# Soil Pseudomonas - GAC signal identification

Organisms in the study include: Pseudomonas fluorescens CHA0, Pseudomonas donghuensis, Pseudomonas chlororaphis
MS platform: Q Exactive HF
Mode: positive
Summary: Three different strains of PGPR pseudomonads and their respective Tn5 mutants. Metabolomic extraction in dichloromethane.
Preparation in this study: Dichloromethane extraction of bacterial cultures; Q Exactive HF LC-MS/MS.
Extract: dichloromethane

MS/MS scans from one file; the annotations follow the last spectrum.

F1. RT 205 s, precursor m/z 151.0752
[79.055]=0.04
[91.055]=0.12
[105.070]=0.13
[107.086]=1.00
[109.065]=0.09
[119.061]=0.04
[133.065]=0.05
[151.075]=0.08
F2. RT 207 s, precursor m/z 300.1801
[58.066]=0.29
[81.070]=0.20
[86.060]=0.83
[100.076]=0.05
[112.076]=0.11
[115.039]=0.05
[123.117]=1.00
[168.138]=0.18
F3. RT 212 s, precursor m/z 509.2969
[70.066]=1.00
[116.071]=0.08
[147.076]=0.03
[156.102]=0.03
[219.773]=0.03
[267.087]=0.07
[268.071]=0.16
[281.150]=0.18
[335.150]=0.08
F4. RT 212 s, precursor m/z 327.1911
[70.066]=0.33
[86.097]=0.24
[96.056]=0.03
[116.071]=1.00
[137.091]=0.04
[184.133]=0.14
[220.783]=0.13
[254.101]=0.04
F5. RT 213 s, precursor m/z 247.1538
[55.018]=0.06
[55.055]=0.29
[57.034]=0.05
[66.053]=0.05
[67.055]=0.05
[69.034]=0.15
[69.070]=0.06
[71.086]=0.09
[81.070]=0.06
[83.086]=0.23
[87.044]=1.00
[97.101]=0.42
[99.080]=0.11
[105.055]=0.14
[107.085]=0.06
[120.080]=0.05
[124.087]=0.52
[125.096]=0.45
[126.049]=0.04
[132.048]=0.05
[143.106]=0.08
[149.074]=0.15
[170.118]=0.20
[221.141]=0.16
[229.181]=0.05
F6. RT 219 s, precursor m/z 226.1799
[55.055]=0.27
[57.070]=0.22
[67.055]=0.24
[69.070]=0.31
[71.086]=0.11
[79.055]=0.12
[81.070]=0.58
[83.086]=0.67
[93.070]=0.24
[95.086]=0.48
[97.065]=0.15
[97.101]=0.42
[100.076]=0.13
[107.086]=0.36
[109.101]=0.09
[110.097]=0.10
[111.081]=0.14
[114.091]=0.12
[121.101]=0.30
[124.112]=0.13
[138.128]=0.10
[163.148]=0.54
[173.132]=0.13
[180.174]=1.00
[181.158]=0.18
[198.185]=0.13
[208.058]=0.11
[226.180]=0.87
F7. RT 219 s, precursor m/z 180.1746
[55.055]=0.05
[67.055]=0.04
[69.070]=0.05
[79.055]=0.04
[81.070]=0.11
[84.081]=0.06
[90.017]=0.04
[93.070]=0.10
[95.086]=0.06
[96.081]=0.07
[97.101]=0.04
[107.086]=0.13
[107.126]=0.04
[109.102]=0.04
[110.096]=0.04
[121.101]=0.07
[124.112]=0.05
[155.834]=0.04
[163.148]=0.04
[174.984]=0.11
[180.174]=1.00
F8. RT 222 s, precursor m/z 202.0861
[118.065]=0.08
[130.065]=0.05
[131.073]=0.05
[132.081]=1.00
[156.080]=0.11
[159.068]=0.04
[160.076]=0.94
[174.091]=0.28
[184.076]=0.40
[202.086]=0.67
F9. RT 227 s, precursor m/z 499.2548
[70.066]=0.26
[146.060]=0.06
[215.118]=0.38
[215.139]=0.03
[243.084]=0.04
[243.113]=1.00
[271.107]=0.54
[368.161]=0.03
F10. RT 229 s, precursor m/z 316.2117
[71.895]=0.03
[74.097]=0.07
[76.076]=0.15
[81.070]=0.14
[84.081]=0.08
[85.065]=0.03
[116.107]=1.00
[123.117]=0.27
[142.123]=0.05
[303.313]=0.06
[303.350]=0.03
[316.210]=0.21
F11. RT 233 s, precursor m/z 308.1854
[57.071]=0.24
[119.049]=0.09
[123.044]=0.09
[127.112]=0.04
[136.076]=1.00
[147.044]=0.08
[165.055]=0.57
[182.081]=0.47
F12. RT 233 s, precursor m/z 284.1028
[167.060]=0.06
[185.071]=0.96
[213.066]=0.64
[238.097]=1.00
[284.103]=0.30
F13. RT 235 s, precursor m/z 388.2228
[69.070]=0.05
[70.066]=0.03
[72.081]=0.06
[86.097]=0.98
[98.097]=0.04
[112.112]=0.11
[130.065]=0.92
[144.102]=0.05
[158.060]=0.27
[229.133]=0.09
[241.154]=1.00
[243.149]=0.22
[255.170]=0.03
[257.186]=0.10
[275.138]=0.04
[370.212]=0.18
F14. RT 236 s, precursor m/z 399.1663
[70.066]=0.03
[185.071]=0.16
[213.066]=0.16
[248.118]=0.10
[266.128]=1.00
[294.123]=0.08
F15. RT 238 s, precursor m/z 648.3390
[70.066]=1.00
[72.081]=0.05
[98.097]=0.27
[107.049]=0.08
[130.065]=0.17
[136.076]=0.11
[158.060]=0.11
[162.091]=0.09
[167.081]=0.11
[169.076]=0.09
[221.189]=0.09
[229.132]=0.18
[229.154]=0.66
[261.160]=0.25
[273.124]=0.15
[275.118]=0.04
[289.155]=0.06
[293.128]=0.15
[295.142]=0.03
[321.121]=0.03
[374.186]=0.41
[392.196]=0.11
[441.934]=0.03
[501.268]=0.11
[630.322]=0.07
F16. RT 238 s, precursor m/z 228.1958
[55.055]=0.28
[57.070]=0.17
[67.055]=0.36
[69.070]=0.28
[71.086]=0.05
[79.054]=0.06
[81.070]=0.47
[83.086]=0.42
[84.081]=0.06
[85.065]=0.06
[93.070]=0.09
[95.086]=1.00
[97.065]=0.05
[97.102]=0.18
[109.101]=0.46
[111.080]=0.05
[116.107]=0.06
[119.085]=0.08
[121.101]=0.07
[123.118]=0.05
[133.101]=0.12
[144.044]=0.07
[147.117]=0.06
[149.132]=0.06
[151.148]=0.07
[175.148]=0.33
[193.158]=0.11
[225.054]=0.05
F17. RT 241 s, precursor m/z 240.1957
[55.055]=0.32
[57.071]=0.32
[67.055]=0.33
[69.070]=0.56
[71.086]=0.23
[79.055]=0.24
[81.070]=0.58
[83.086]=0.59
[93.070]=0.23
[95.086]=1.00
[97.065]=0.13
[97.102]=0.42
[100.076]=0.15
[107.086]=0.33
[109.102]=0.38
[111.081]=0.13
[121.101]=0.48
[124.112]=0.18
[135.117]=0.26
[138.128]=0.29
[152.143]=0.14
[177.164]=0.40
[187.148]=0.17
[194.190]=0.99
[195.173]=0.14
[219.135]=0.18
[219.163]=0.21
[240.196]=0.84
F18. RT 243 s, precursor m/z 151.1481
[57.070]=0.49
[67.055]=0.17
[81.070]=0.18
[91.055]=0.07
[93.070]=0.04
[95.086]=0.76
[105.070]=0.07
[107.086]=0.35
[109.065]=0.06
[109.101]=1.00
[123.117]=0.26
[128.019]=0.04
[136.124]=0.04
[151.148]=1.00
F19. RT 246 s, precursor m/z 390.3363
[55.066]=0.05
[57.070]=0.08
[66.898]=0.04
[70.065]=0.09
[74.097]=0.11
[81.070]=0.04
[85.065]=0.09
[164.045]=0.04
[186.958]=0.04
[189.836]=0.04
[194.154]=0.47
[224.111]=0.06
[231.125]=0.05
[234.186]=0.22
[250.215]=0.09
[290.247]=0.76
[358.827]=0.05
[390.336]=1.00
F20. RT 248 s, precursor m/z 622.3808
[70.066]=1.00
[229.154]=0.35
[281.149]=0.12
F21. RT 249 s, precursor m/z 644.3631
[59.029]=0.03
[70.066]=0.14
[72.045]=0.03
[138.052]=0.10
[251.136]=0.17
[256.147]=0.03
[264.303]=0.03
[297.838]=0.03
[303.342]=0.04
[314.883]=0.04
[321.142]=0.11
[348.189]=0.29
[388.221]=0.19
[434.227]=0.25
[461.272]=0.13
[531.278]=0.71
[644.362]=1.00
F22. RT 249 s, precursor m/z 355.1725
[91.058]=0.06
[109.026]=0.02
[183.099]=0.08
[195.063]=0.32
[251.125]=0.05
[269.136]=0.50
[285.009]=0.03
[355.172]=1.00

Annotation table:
F1 (151.0752): Fragment formulas: 107.086 C8H11+, 105.070 C8H9+, 91.055 C7H7+. Ion C9H11O2+, likely [M+H]+ of C9H10O2; structure open.
Ranked candidates for C9H10O2 [M+H]+: 3,4-Dimethylbenzoic acid, Cc1ccc(C(=O)O)cc1C, p=0.23; Hydrocinnamic acid, O=C(O)CCc1ccccc1, p=0.09; 3,5-dimethylbenzoic acid, Cc1cc(C)cc(C(=O)O)c1, p=0.08; 2,3-dimethylbenzoic acid, Cc1cccc(C(=O)O)c1C, p=0.07; 2,4-dimethylbenzoic acid, Cc1ccc(C(=O)O)c(C)c1, p=0.05; not listed, p=0.48
F2 (300.1801): Composition C15H26NO5+; not identified further.
F3 (509.2969): Ion C25H41N4O7+, likely [M+H]+ of C25H40N4O7; structure open. Another ion of the same compound would help confirm this.
F4 (327.1911): Ion C16H27N2O5+, likely [M+H]+ of C16H26N2O5; structure open.
F5 (247.1538): Ion C12H23O5+, likely [M+H]+ of C12H22O5; structure open.
Ranked candidates for C12H22O5 [M+H]+: 3-(3-hydroxyoctanoyloxy)butanoic acid, CCCCCC(O)CC(=O)OC(C)CC(=O)O, p=0.24; 3-(3-hydroxybutanoyloxy)octanoic acid, CCCCCC(CC(=O)O)OC(=O)CC(C)O, p=0.23; 3-hydroxybutanoyl 3-hydroxyoctanoate, CCCCCC(O)CC(=O)OC(=O)CC(C)O, p=0.05; CCCCCC(O)CC(=O)OCCCC(=O)O (in silico), p=0.04; not listed, p=0.44
F6 (226.1799): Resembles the [M+H-H2O]+ spectrum of FA 13:1;O2 (m/z 227.1642); the precursor differs by +HN -O. (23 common, 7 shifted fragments) Ion formula C13H24NO2+. Most simply O replaced by NH (such as acid to amide), position undetermined. The formula is firmer than the structure.
F7 (180.1746): Composition C12H22N+; not identified further. Possibly formed in the source. May be an in-source fragment of F6.
F8 (202.0861): The ion is best explained as C12H12NO2+.
F9 (499.2548): Fragments: 271.107 C15H15N2O3+, 243.113 C14H15N2O2+, 215.118 C13H15N2O+. Ion C26H35N4O6+, likely [M+H]+ of C26H34N4O6; structure open.
F10 (316.2117): Ion C16H30NO5+, likely [M+H]+ of C16H29NO5; structure open.
Ranked candidates for C16H29NO5 [M+H]+: CCCON1C(C)(C)CC(OC(=O)CCC(=O)O)CC1(C)C, p=0.07; COCCN1C(C)(C)CC(OC(=O)CCC(=O)O)CC1(C)C (in silico), p=0.06; not listed, p=0.87
F11 (308.1854): Main product ions: 182.081 C9H12NO3+, 165.055 C9H9O3+, 136.076 C8H10NO+. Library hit: Tyr-C8:0; C17H25NO4; [M+H]+; CCCCCCCC(=O)NC(Cc1ccc(O)cc1)C(=O)O. Stereochemistry is not determined.
F12 (284.1028): Ion C15H14N3O3+, likely [M+H]+ of C15H13N3O3; structure open.
Ranked candidates for C15H13N3O3 [M+H]+: 2-(9H-pyrido[3,4-b]indole-3-carbonylamino)propanoic acid, CC(NC(=O)c1cc2c(cn1)[nH]c1ccccc12)C(=O)O, p=0.29; CC(NC(=O)c1nccc2c1[nH]c1ccccc12)C(=O)O (in silico), p=0.15; not listed, p=0.56
F13 (388.2228): Ion C21H30N3O4+; neutral C21H29N3O4, RDBE 9; structure open.
F14 (399.1663): Ion C20H23N4O5+, likely [M+H]+ of C20H22N4O5; structure open.
Ranked candidates for C20H22N4O5 [M+H]+: CC(C)C(NC(=O)c1cc2c(cn1)[nH]c1ccccc12)C(=O)NC(CO)C(=O)O (in silico), p=0.21; not listed, p=0.79
F15 (648.3390): Ion C35H46N5O7+, likely [M+H]+ of C35H45N5O7; structure open.
F16 (228.1958): Peaks explained: 175.148 C13H19+, 109.101 C8H13+, 95.086 C7H11+, 83.086 C6H11+, 81.070 C6H9+, 67.055 C5H7+. Composition C13H26NO2+; not identified further.
F17 (240.1957): Composition C14H26NO2+; not identified further.
Ranked candidates: 14-amino-14-oxotetradecanoic acid, NC(=O)CCCCCCCCCCCCC(=O)O as [M+H-H2O]+ (in silico), p=0.11; azacyclopentadecane-2,15-dione, O=C1CCCCCCCCCCCCC(=O)N1 as [M+H]+, p=0.09; 13-cyanotridecanoic acid, N#CCCCCCCCCCCCCC(=O)O as [M+H]+, p=0.05; not listed, p=0.75
F18 (151.1481): Composition C11H19+; not identified further.
F19 (390.3363): Peaks explained: 290.247 C19H32NO+, 234.186 C15H24NO+, 194.154 C12H20NO+, 74.097 C4H12N+. Ion C25H44NO2+, likely [M+H]+ of C25H43NO2; structure open.
F20 (622.3808): Composition C31H52N5O8+; not identified further. Another ion of the same compound would help confirm this.
F21 (644.3631): Assigned ions: 531.278 C25H40N4NaO7+, 348.189 C13H26N5O6+. Ion C31H51N5NaO8+, likely [M+Na]+ of C31H51N5O8; structure open.
F22 (355.1725): Fragment formulas: 269.136 C12H22NaO5+, 195.063 C8H12NaO4+. Ion C16H28NaO7+, likely [M+Na]+ of C16H28O7; structure open.
Ranked candidates for C16H28O7 [M+Na]+: CCCCCC(O)CC(=O)OC(C)CC(=O)OC(C)CC(=O)O (in silico), p=0.13; not listed, p=0.87
